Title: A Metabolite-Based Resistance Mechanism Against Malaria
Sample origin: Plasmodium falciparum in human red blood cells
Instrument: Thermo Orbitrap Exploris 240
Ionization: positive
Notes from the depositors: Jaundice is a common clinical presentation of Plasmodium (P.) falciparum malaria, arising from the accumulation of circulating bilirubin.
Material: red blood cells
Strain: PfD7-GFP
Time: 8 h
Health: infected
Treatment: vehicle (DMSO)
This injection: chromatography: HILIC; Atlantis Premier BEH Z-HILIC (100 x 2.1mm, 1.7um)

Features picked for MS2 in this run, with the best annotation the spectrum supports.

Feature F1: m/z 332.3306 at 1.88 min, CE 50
picco 58.0650: 384 = C3H8N+ | picco 91.0541: 999 = C7H7+ | picco 240.2684: 260 = C16H34N+ (C7H8 lost) | picco 332.3307: 802 = C23H42N+ (precursor)
Interpretation: The ion is C23H42N+.

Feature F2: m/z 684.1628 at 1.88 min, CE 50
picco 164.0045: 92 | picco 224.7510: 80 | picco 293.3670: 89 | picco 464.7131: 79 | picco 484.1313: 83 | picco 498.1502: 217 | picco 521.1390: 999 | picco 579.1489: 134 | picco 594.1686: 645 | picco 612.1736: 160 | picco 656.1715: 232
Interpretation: No confident match or formula.

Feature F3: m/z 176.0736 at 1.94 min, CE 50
picco 44.9793: 56 = CHS+ (C6H13NO2 lost) | picco 53.0386: 97 = C4H5+ (C3H9NO2S lost) | picco 55.0182: 51 = C3H3O+ (C4H11NOS lost) | picco 55.0541: 453 = C4H7+ (C3H7NO2S lost) | picco 58.9949: 460 = C2H3S+ (C5H11NO2 lost) | picco 71.0730: 50 | picco 72.0807: 888 = C4H10N+ (C3H4O2S lost) | picco 74.0057: 183 = C2H4NS+ (C5H10O2 lost) | picco 76.0218: 71 = C2H6NS+ (C5H8O2 lost) | picco 86.9898: 199 = C3H3OS+ (C4H11NO lost) | picco 87.0262: 999 = C4H7S+ (C3H7NO2 lost) | picco 91.0279: 32 | picco 105.0008: 118 = C3H5O2S+ (C4H9N lost) | picco 113.0419: 72 = C6H9S+ (CH5NO2 lost) | picco 120.0122: 67 = C3H6NO2S+ (C4H8 lost) | picco 130.0684: 105 = C6H12NS+ (CH2O2 lost) | picco 159.0471: 252 = C7H11O2S+ (NH3 lost) | picco 163.0775: 35 | picco 176.0741: 130 = C7H14NO2S+ (precursor)
Interpretation: Likely formula C7H13NO2S ([M+H]+, ion C7H14NO2S+).
Candidates for C7H13NO2S [M+H]+, with the chance of each: 0.42 2-propyl-1,3-thiazolidine-4-carboxylic acid, CCCC1NC(C(=O)O)CS1; 0.15 2-propan-2-yl-1,3-thiazolidine-4-carboxylic acid, CC(C)C1NC(C(=O)O)CS1; 0.43 something else

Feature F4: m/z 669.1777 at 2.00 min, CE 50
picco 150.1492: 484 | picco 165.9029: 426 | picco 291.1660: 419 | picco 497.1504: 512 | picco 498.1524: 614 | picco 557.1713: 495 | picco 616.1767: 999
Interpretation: Unknown.

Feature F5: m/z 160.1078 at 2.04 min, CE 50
picco 59.0492: 582 = C3H7O+ (C3H7N3O lost) | picco 86.0599: 276 = C4H8NO+ (C2H6N2O lost) | picco 101.0594: 999 = C5H9O2+ (CH5N3 lost) | picco 136.1183: 180 | picco 160.1091: 473 = C6H14N3O2+ (precursor)
Interpretation: Likely formula C6H13N3O2 ([M+H]+, ion C6H14N3O2+).
Candidates for C6H13N3O2 [M+H]+, with the chance of each: 0.49 Guanidinobutyric acid methyl ester, COC(=O)CCCNC(=N)N; 0.51 something else

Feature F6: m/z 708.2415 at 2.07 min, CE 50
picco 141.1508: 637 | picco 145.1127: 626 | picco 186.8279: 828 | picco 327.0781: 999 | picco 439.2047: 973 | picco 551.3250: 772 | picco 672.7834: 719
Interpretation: No annotation.

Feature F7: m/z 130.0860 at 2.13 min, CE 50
picco 41.0386: 61 = C3H5+ (C3H7NO2 lost) | picco 57.0699: 250 = C4H9+ (C2H3NO2 lost) | picco 70.0650: 999 = C4H8N+ (C2H4O2 lost) | picco 74.0964: 132 = C4H12N+ (C2O2 lost) | picco 84.0808: 109 = C5H10N+ (CH2O2 lost) | picco 87.0370: 35 | picco 130.0863: 255 = C6H12NO2+ (precursor)
Interpretation: Likely formula C6H11NO2 ([M+H]+, ion C6H12NO2+).
Candidates for C6H11NO2 [M+H]+, with the chance of each: 0.05 O=C(O)CC1CCCN1; 0.05 Methyl D-prolinate, COC(=O)C1CCCN1; 0.90 something else

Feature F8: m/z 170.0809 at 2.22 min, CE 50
picco 124.0757: 75 = C7H10NO+ (CH2O2 lost) | picco 134.0599: 699 = C8H8NO+ (2 H2O lost) | picco 152.0705: 999 = C8H10NO2+ (H2O lost) | picco 170.0809: 165 = C8H12NO3+ (precursor)
Interpretation: Neutral formula C8H11NO3 ([M+H]+); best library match pyridoxine, SMILES C(O)c1c(CO)cnc(C)c1O.

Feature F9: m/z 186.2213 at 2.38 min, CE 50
picco 57.0700: 999 = C4H9+ (C8H19N lost) | picco 71.0858: 574 = C5H11+ (C7H17N lost) | picco 89.0487: 605 | picco 110.9127: 545 | picco 186.2207: 568 = C12H28N+ (precursor)
Interpretation: The ion is C12H28N+.

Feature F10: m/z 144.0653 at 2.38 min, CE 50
picco 75.9799: 428 | picco 84.0449: 432 = C4H6NO+ (C2H4O2 lost) | picco 98.0601: 507 = C5H8NO+ (CH2O2 lost) | picco 109.0495: 408 | picco 144.0647: 999 = C6H10NO3+ (precursor)
Interpretation: The ion is C6H10NO3+.
Candidates, with the chance of each: 0.30 Methyl L-pyroglutamate, COC(=O)C1CCC(O)=N1 as [M+H]+; 0.12 Glutamic acid gamma methyl ester, COC(=O)CCC(N)C(=O)O as [M+H-H2O]+; 0.58 something else

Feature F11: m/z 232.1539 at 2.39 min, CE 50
picco 57.0334: 23 | picco 60.0807: 81 = C3H10N+ (C8H12O4 lost) | picco 85.0282: 999 = C4H5O2+ (C7H17NO2 lost) | picco 173.0804: 70 = C8H13O4+ (C3H9N lost) | picco 232.1537: 143 = C11H22NO4+ (precursor)
Interpretation: Fragments are those of a acylcarnitine. Mass fits CAR 4:0, C11H21NO4, as [M+H]+.

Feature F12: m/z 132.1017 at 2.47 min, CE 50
picco 41.0386: 62 = C3H5+ (C3H9NO2 lost) | picco 44.0495: 78 = C2H6N+ (C4H8O2 lost) | picco 86.0964: 999 = C5H12N+ (CH2O2 lost) | picco 88.0757: 78 = C4H10NO+ (C2H4O lost)
Interpretation: Likely formula C6H13NO2 ([M+H]+, ion C6H14NO2+). Class: Carboxylic acids and derivatives.
Candidates for C6H13NO2 [M+H]+, with the chance of each: 0.11 Leucine, CC(C)CC(N)C(=O)O; 0.89 something else
